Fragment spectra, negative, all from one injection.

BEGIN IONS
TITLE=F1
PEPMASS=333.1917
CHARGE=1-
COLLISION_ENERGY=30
59.0139 100 C2H3O2-
87.0090 40 C3H3O3-
99.0846 22
143.0703 25
163.0240 25 C5H7O6-
END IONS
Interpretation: Composition C16H29O7-; not identified further. Estimated probability 0.90. RT 1658 s.

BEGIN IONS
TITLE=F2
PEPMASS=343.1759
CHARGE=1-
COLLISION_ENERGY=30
59.0138 100 C2H3O2-
60.9693 29
87.0087 42 C3H3O3-
155.0715 32 C8H11O3-
END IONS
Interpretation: Composition C17H27O7-; not identified further. Estimated probability 0.95. RT 1658 s.

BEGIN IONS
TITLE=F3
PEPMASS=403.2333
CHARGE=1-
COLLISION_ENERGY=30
59.0139 100 C2H3O2-
87.0093 38 C3H3O3-
97.0658 53 C6H9O-
113.0610 48 C6H9O2-
148.8857 37
157.9558 33
END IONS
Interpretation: Composition C20H35O8-; not identified further. Estimated probability 0.98. RT 1659 s.

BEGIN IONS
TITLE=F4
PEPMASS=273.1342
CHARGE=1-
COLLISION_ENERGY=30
57.0346 18 C3H5O-
59.0138 83 C2H3O2-
73.0295 6 C3H5O2-
85.0297 5 C4H5O2-
87.0086 39 C3H3O3-
87.0448 9 C4H7O2-
97.0657 10 C6H9O-
99.0452 10 C5H7O2-
113.0606 11 C6H9O2-
115.0400 5 C5H7O3-
125.0609 6 C7H9O2-
125.0972 9 C8H13O-
127.0400 8 C6H7O3-
129.0561 5 C6H9O3-
139.0765 9 C8H11O2-
143.0713 15 C7H11O3-
169.0868 17 C9H13O3-
213.0768 75 C10H13O5-
213.1496 5
231.0880 5 C10H15O6-
255.1237 7 C13H19O5-
273.1351 100 C13H21O6- precursor
END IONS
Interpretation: Composition C13H21O6-; not identified further. Estimated probability 1.00. RT 1659 s.

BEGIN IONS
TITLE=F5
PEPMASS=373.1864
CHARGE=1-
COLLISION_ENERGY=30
57.0346 22 C3H5O-
59.0138 100 C2H3O2-
87.0088 26 C3H3O3-
132.1506 22
156.1035 18
176.2093 18
END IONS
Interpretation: Composition C18H29O8-; not identified further. Estimated probability 0.98. RT 1659 s.

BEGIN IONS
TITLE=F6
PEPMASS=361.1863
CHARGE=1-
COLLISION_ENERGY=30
59.0139 100 C2H3O2-
128.0247 23
189.0003 23
237.7806 25
322.2496 22
END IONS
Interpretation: Composition C17H29O8-; not identified further. Estimated probability 0.92. RT 1660 s.

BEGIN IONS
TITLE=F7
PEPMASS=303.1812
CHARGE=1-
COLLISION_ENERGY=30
59.0138 100 C2H3O2-
87.0090 29 C3H3O3-
113.0611 46 C6H9O2-
END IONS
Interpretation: Composition C15H27O6-; not identified further. Estimated probability 0.98. RT 1660 s.

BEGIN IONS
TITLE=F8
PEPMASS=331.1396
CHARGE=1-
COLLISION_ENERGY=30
57.0346 4 C3H5O-
59.0138 100 C2H3O2-
61.9884 2
73.0294 3
87.0086 12 C3H3O3-
87.0453 3
97.0659 4
99.0450 3
112.9858 2
113.0607 4 C6H9O2-
129.0556 2
139.0765 3
143.0714 4 C7H11O3-
155.0713 3
183.1030 3
253.1085 3
271.1185 16 C13H19O6-
END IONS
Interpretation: Composition C15H23O8-; not identified further. Estimated probability 1.00. RT 1661 s.

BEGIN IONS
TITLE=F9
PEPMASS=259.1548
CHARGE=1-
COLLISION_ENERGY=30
59.0138 51 C2H3O2-
87.0087 100 C3H3O3-
99.0449 28 C5H7O2-
143.0709 20 C7H11O3-
259.1527 43 C13H23O5- precursor
END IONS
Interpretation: Composition C13H23O5-; not identified further. Estimated probability 1.00. RT 1661 s.

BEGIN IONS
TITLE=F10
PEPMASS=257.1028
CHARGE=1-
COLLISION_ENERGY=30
70.0383 56
87.0087 72 C3H3O3-
111.0447 54 C6H7O2-
155.0717 65 C8H11O3-
220.1248 62
257.1055 100 C12H17O6- precursor
END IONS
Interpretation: Composition C12H17O6-; not identified further. Estimated probability 0.94. RT 1662 s.

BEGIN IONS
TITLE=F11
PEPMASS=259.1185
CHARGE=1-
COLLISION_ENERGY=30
57.0345 16 C3H5O-
59.0138 65 C2H3O2-
73.0294 17 C3H5O2-
85.0296 5 C4H5O2-
87.0086 99 C3H3O3-
87.0449 9 C4H7O2-
95.0505 6 C6H7O-
97.0655 11 C6H9O-
99.0449 23 C5H7O2-
101.0245 6 C4H5O3-
111.0815 14 C7H11O-
113.0607 15 C6H9O2-
127.0399 9 C6H7O3-
127.0763 7 C7H11O2-
143.0349 5 C6H7O4-
143.0712 23 C7H11O3-
153.0922 9 C9H13O2-
199.0980 5 C10H15O4-
200.8595 5
201.0775 5 C9H13O5-
215.0925 7 C10H15O5-
259.1192 100 C12H19O6- precursor
END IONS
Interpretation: Composition C12H19O6-; not identified further. Estimated probability 1.00. RT 1663 s.

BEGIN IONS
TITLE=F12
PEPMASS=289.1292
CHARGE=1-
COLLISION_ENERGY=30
59.0137 100 C2H3O2-
69.0580 21
87.0086 25 C3H3O3-
87.0447 30 C4H7O2-
113.0603 31 C6H9O2-
END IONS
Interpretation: Best ion formula, uncertain: C13H21O7-. Estimated probability 0.86. RT 1663 s.
Ranked candidates for C13H22O7 [M-H]-: CCCC(=O)OC1C(C(O)CO)OC2OC(C)(C)OC21 (26%) | not listed (74%)

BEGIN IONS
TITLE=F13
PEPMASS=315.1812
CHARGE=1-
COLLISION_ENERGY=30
59.0137 100 C2H3O2-
80.9260 14
87.0090 21 C3H3O3-
87.0453 17 C4H7O2-
315.1841 28 C16H27O6- precursor
END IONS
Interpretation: Composition C16H27O6-; not identified further. Estimated probability 0.99. RT 1664 s.

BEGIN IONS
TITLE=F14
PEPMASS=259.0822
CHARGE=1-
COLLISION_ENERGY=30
59.0139 75 C2H3O2-
73.0295 26 C3H5O2-
87.0089 100 C3H3O3-
143.0721 37 C7H11O3-
259.0853 30 C11H15O7- precursor
END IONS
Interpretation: Composition C11H15O7-; not identified further. Estimated probability 0.99. RT 1664 s.

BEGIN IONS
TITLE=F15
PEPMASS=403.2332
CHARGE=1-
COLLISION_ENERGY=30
54.0467 20
59.0140 100 C2H3O2-
97.0663 31 C6H9O-
113.0609 24 C6H9O2-
224.1800 21
315.3594 24
END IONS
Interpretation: Composition C20H35O8-; not identified further. Estimated probability 0.98. RT 1665 s.

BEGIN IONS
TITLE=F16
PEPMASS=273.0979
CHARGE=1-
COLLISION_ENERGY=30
59.0139 100 C2H3O2-
86.0512 29
87.0089 41 C3H3O3-
111.8844 28
213.0770 79 C10H13O5-
273.0988 72 C12H17O7- precursor
END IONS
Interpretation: Composition C12H17O7-; not identified further. Estimated probability 0.98. RT 1666 s.

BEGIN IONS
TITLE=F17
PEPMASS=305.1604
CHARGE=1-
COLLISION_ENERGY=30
59.0138 100 C2H3O2-
141.0174 62
248.9100 15
END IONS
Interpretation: Composition C14H25O7-; not identified further. This ion alone may not settle the call. Estimated probability 0.91. RT 1666 s.

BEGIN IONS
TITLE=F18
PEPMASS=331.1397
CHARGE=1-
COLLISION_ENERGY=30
57.0346 4
59.0138 100 C2H3O2-
61.9883 2
72.9931 2
73.0292 3
87.0087 11 C3H3O3-
87.0452 2
97.0658 4 C6H9O-
99.0452 4 C5H7O2-
112.9855 2
113.0607 6 C6H9O2-
115.0398 3
139.0764 4
143.0713 4 C7H11O3-
155.0717 2
173.0465 2
183.1029 4
253.1086 3
271.1189 17 C13H19O6-
331.1393 2 C15H23O8- precursor
END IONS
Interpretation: Composition C15H23O8-; not identified further. Estimated probability 1.00. RT 1667 s.

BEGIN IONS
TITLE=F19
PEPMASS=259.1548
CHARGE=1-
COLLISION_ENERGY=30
59.0138 56 C2H3O2-
73.0296 19 C3H5O2-
87.0085 100 C3H3O3-
99.0453 24 C5H7O2-
128.1189 19
169.0762 22
259.1523 44 C13H23O5- precursor
END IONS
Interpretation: Composition C13H23O5-; not identified further. Estimated probability 1.00. RT 1667 s.

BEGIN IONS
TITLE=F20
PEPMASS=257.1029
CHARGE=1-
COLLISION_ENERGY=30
59.0141 45 C2H3O2-
59.9360 42
64.0813 37
87.0089 100 C3H3O3-
137.0606 43 C8H9O2-
155.0713 60 C8H11O3-
228.0030 45
257.1058 83 C12H17O6- precursor
END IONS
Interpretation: Composition C12H17O6-; not identified further. Estimated probability 0.97. RT 1668 s.

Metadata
Source: Caenorhabditis elegans
Instrument: Thermo Orbitrap ID-X Tribrid
Study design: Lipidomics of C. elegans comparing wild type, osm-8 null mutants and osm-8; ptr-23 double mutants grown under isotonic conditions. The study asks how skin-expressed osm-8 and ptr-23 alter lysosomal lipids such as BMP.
Medium: NGM plates with OP50, 51 mM NaCl
Method: negative mode lipidomics, C18
Genotype: osm-8(dr170) mutant
Time: day 1 adult
Material: whole worms (day 1 adults)
Project: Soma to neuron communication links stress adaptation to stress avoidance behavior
